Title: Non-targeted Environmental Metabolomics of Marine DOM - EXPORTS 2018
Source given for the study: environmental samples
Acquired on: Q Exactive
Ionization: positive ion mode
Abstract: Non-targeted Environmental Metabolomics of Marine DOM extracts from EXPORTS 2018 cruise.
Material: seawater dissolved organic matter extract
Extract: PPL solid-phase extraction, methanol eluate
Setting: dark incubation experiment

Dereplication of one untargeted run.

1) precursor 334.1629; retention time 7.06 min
79.0544:4.93 "C6H7+"
81.0702:6.76 "C6H9+"
85.0285:3.30 "C4H5O2+"
85.0651:4.04 "C5H9O+"
93.0700:7.35 "C7H9+"
95.0493:2.59 "C6H7O+"
95.0855:13.90 "C7H11+"
97.0648:35.33 "C6H9O+"
99.0442:6.82 "C5H7O2+"
101.0598:15.41 "C5H9O2+"
107.0856:2.53 "C8H11+"
109.0648:12.24 "C7H9O+"
109.1012:3.53 "C8H13+"
111.0443:5.58 "C6H7O2+"
111.0805:7.80 "C7H11O+"
113.0597:19.30 "C6H9O2+"
115.0754:10.44 "C6H11O2+"
121.0650:3.27 "C8H9O+"
121.1012:3.05 "C9H13+"
123.0804:8.12 "C8H11O+"
125.0598:3.78 "C7H9O2+"
131.0703:14.45 "C6H11O3+"
137.0958:5.52 "C9H13O+ (loss of C7H12NNaO4)"
139.0755:2.58 "C8H11O2+ (loss of C8H14NNaO3)"
141.0910:3.43 "C8H13O2+ (loss of C8H12NNaO3)"
149.0601:5.11 "C9H9O2+ (loss of C7H16NNaO3)"
153.0915:2.87 "C9H13O2+ (loss of C7H12NNaO3)"
169.0860:6.27 "C9H13O3+ (loss of C7H12NNaO2)"
171.1017:3.81 "C9H15O3+ (loss of C7H10NNaO2)"
187.0966:2.96 "C9H15O4+ (loss of C7H10NNaO)"
206.0789:61.87 "C9H13NNaO3+ (loss of C7H12O2)"
288.1669:3.12
299.1632:2.98
316.1588:3.79
317.1743:12.27
334.1637:100.00 "C16H25NNaO5+ precursor"
ID: Ion formula C16H25NNaO5+; adduct and structure open. Another ion of the same compound would help confirm this.

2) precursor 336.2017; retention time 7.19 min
81.0701:1.41
83.0492:1.44
85.0286:1.33
93.0699:2.37
95.0492:2.59
95.0855:2.58
97.0649:4.82 "C6H9O+"
99.0441:2.32
101.0598:100.00 "C5H9O2+"
107.0854:3.44
109.0647:2.66
109.1013:1.88
111.0440:7.83 "C6H7O2+"
111.0804:2.02
113.0598:2.42
115.0754:65.33 "C6H11O2+"
119.0857:1.40
121.0647:3.43
123.0805:6.70 "C8H11O+"
129.0545:7.16 "C6H9O3+"
135.0804:2.92
137.0598:2.49
145.1013:1.49
147.0651:4.44 "C6H11O4+ (loss of C9H19NO3)"
169.0864:1.64
183.1009:3.13
187.0970:4.14 "C9H15O4+ (loss of C6H15NO3)"
201.1123:2.69
213.1270:1.38
259.1543:3.40
273.1485:2.70
301.1673:10.32
318.1757:2.00
318.2089:1.44
319.1543:8.28
319.1891:1.88
ID: Likely formula C15H26O7 ([M+NH4]+, ion C15H30NO7+).

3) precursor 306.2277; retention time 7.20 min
86.0603:3.18
88.0758:9.91 "C4H10NO+"
95.0857:1.29
97.0649:2.07
99.0443:1.68
101.0600:1.94
102.0551:2.32
104.0707:2.79
111.0806:2.00
112.0757:1.30
113.0598:3.71
113.0961:4.72 "C7H13O+ (loss of C8H19NO4)"
116.0707:3.65
123.0806:1.09
130.0863:3.36
145.1012:1.08
146.1046:1.25
158.0813:2.25
160.1333:3.04
186.1488:4.57 "C10H20NO2+ (loss of C5H12O3)"
204.1601:1.97
232.1547:100.00 "C11H22NO4+ (loss of C4H10O)"
262.1924:3.57
278.2327:11.11 "C14H32NO4+ (loss of CO)"
288.2173:16.20 "C15H30NO4+ (loss of H2O)"
289.1439:1.11
ID: Likely formula C15H31NO5 ([M+H]+, ion C15H32NO5+).
Chance of each structure for C15H31NO5 [M+H]+: CCCCOCC(O)CN(C=O)CC(O)COCCCC (in silico) 16%; something else 84%

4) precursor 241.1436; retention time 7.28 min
83.0493:4.87 "C5H7O+ (loss of C8H14O3)"
93.0701:3.60 "C7H9+ (loss of C6H12O4)"
95.0854:2.58 "C7H11+ (loss of C6H10O4)"
97.0651:3.34 "C6H9O+ (loss of C7H12O3)"
107.0856:5.92 "C8H11+ (loss of C5H10O4)"
109.1013:4.01 "C8H13+ (loss of C5H8O4)"
111.0805:2.12 "C7H11O+ (loss of C6H10O3)"
113.0599:2.42 "C6H9O2+ (loss of C7H12O2)"
119.0855:3.23 "C9H11+ (loss of C4H10O4)"
121.0649:2.52 "C8H9O+ (loss of C5H12O3)"
121.1012:6.86 "C9H13+ (loss of C4H8O4)"
123.0806:4.54 "C8H11O+ (loss of C5H10O3)"
125.0596:4.19 "C7H9O2+ (loss of C6H12O2)"
125.0962:4.58 "C8H13O+ (loss of C5H8O3)"
135.0807:2.79 "C9H11O+ (loss of C4H10O3)"
135.1166:5.21
137.0961:2.61 "C9H13O+ (loss of C4H8O3)"
139.0756:3.06 "C8H11O2+ (loss of C5H10O2)"
145.1014:2.15
149.0964:4.38 "C10H13O+ (loss of C3H8O3)"
153.0547:6.38 "C8H9O3+ (loss of C5H12O)"
153.1273:6.07
159.1169:2.19
163.1119:6.00 "C11H15O+ (loss of C2H6O3)"
165.0910:2.12 "C10H13O2+ (loss of C3H8O2)"
167.0704:6.00 "C9H11O3+ (loss of C4H10O)"
167.1069:4.75 "C10H15O2+ (loss of C3H6O2)"
177.1271:4.22 "C12H17O+ (loss of CH2O2 + H2O)"
181.0880:2.51
181.1224:35.21 "C11H17O2+ (loss of C2H4O2)"
191.1068:2.20 "C12H15O2+ (loss of CH6O2)"
195.1384:3.16
205.1227:3.53 "C13H17O2+ (loss of 2 H2O)"
209.1174:100.00 "C12H17O3+ (loss of CH4O)"
223.1331:21.30 "C13H19O3+ (loss of H2O)"
241.1431:16.02 "C13H21O4+ precursor"
ID: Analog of Methyl jasmonate (CCC=CCC1C(=O)CCC1CC(=O)OC); mass difference +15.9949, +O. Ion C13H21O4+, neutral C13H20O4. The formula is firmer than the structure.

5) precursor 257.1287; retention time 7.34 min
83.0858:4.18 "C6H11+ (loss of C9H6N2O2)"
95.0855:2.74 "C7H11+ (loss of C8H6N2O2)"
97.0649:1.98
105.0335:4.06 "C7H5O+ (loss of C8H12N2O)"
106.0368:3.84
109.1014:2.35
119.0857:2.46
122.0601:2.08
123.0805:2.36
135.1170:2.83
163.0756:4.10 "C10H11O2+ (loss of C5H6N2)"
164.0789:13.83
165.0909:2.67 "C10H13O2+ (loss of C5H4N2)"
169.0881:3.32
179.1073:2.89 "C11H15O2+ (loss of C4H2N2)"
184.1122:7.87 "C13H14N+ (loss of C2H3NO2)"
197.0831:6.78 "C13H11NO+•"
200.0942:11.00 "C12H12N2O+•"
201.1029:3.27 "C12H13N2O+ (loss of C3H4O)"
201.1389:8.94 "C13H17N2+ (loss of C2O2)"
207.1024:2.59
211.0872:2.87 "C13H11N2O+ (loss of C2H6O)"
212.1073:19.91 "C14H14NO+ (loss of CH3NO)"
213.0664:5.56 "C12H9N2O2+ (loss of C3H8)"
213.1022:2.33
214.1069:5.68
224.0955:2.59
227.0820:5.55 "C13H11N2O2+ (loss of C2H6)"
228.0891:41.58 "C13H12N2O2+•"
229.0981:36.87 "C13H13N2O2+ (loss of C2H4)"
229.1336:53.96 "C14H17N2O+ (loss of CO)"
239.1194:5.20
240.1020:8.26 "C15H14NO2+ (loss of NH3)"
241.0972:8.52 "C14H13N2O2+ (loss of CH4)"
242.1051:62.06 "C14H14N2O2+•"
257.1291:100.00 "C15H17N2O2+ precursor"
ID: Ion formula C15H17N2O2+; adduct and structure open.

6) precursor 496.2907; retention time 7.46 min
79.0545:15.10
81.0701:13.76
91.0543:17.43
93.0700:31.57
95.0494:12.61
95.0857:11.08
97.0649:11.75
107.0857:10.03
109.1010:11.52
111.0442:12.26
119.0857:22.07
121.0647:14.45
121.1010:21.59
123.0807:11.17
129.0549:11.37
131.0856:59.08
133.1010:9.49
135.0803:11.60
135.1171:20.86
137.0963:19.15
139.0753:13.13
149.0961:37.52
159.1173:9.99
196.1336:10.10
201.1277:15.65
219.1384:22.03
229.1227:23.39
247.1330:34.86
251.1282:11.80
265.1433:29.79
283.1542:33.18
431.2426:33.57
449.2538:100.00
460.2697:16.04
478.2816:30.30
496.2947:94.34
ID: Unknown.

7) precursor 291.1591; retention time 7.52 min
83.0493:5.02 "C5H7O+"
93.0699:5.03 "C7H9+ (loss of C10H14O4)"
95.0493:5.11 "C6H7O+ (loss of C11H16O3)"
95.0855:5.28 "C7H11+ (loss of C10H12O4)"
97.0648:8.31 "C6H9O+ (loss of C11H14O3)"
105.0701:4.71 "C8H9+ (loss of C9H14O4)"
107.0857:12.59 "C8H11+ (loss of C9H12O4)"
119.0856:5.68 "C9H11+ (loss of C8H12O4)"
123.0441:86.77 "C7H7O2+ (loss of C10H16O2)"
123.1170:4.31 "C9H15+ (loss of C8H8O4)"
135.0806:5.11 "C9H11O+ (loss of C8H12O3)"
139.0755:6.07 "C8H11O2+ (loss of C9H12O2)"
143.0858:4.49 "C11H11+ (loss of C6H12O4)"
145.1013:5.78 "C11H13+ (loss of C6H10O4)"
147.1172:4.79 "C11H15+ (loss of C6H8O4)"
149.0963:7.42 "C10H13O+ (loss of C7H10O3)"
157.1009:5.84 "C12H13+ (loss of C5H10O4)"
159.1169:9.94 "C12H15+ (loss of C5H8O4)"
171.1172:6.83 "C13H15+ (loss of C4H8O4)"
175.1117:8.67 "C12H15O+ (loss of C5H8O3)"
185.1327:10.38 "C14H17+ (loss of C3H6O4)"
187.1115:4.71 "C13H15O+ (loss of C4H8O3)"
189.0907:4.34 "C12H13O2+ (loss of C5H10O2)"
189.1275:4.26 "C13H17O+ (loss of C4H6O3)"
199.1115:3.92
199.1482:8.99 "C15H19+ (loss of C2H4O4)"
203.1427:4.64 "C14H19O+ (loss of C3H4O3)"
209.1327:4.63 "C16H17+ (loss of CH6O4)"
217.1590:11.64 "C15H21O+ (loss of C2H2O3)"
227.1432:25.44 "C16H19O+ (loss of CH2O2 + H2O)"
228.1025:4.96
231.1376:4.66 "C15H19O2+ (loss of C2H4O2)"
245.1539:100.00 "C16H21O2+ (loss of CH2O2)"
273.1485:20.92 "C17H21O3+ (loss of H2O)"
273.1842:4.39
291.1581:64.21 "C17H23O4+ precursor"
ID: Ion formula C17H23O4+; adduct and structure open.

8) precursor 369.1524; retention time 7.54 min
83.0492:1.92 "C5H7O+"
95.0856:1.65 "C7H11+"
97.0649:2.52 "C6H9O+"
101.0598:2.46 "C5H9O2+"
109.0647:1.48 "C7H9O+"
111.0441:8.58 "C6H7O2+"
115.0752:1.77 "C6H11O2+"
119.0852:1.72 "C9H11+"
121.1009:2.09 "C9H13+"
123.0417:3.09 "C5H8NaO2+"
129.0549:2.66 "C6H9O3+"
133.1011:1.46 "C10H13+"
137.0580:1.99 "C6H10NaO2+"
143.0706:2.45 "C7H11O3+"
169.0473:9.66 "C6H10NaO4+"
175.1117:1.51 "C12H15O+ (loss of C4H11NaO7)"
179.1062:1.41 "C11H15O2+ (loss of C5H11NaO6)"
181.0840:2.09 "C8H14NaO3+ (loss of C8H12O5)"
183.0629:27.69 "C7H12NaO4+ (loss of C9H14O4)"
187.0966:9.25 "C9H15O4+ (loss of C7H11NaO4)"
201.1120:11.63 "C10H17O4+ (loss of C6H9NaO4)"
209.0787:11.91 "C9H14NaO4+ (loss of C7H12O4)"
212.9798:1.40
223.0944:10.96 "C10H16NaO4+ (loss of C6H10O4)"
231.1378:1.31 "C15H19O2+ (loss of CH7NaO6)"
237.1091:1.95 "C11H18NaO4+ (loss of C5H8O4)"
256.9692:1.33
277.1794:1.39
287.1656:1.51
291.1587:1.62
295.1519:1.57 "C14H24NaO5+ (loss of C2H2O3)"
305.1736:1.40
333.1684:1.53
334.1720:1.70
352.1822:1.43
369.1521:100.00 "C16H26NaO8+ precursor"
ID: Likely formula C16H26O8 ([M+Na]+, ion C16H26NaO8+). Class: Carboxylic acids and derivatives.
